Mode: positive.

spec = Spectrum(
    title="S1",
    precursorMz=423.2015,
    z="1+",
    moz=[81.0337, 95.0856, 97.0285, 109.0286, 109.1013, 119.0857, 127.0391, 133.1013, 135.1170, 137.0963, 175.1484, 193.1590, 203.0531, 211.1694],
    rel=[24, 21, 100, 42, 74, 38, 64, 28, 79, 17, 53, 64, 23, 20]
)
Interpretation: Ion formula C22H31O8+; adduct and structure open. RT 9.6 min.

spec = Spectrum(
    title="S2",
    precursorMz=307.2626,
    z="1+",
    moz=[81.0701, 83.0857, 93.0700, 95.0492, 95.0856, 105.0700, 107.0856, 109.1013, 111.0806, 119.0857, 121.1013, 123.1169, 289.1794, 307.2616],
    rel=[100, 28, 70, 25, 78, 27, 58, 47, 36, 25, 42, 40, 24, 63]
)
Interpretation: [M+H]+ of C20H34O2. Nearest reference: FA 20:3; the fit is partial. RT 9.6 min.

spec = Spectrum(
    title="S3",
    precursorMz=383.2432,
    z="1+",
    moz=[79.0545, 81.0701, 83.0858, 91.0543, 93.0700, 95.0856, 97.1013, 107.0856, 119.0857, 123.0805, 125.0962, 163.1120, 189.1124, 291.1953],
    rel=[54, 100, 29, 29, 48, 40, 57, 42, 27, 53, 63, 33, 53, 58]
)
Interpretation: Ion formula C21H35O6+; adduct and structure open. RT 9.6 min.

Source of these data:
Organism listed for the study: Solanum lycopersicum
MS platform: Q Exactive
Sample metadata: method: Scherzo column, positive ESI, Q Exactive; extract: methanol-water (1:1); material: soil
Project: Tomato Endophyte Positive Mode
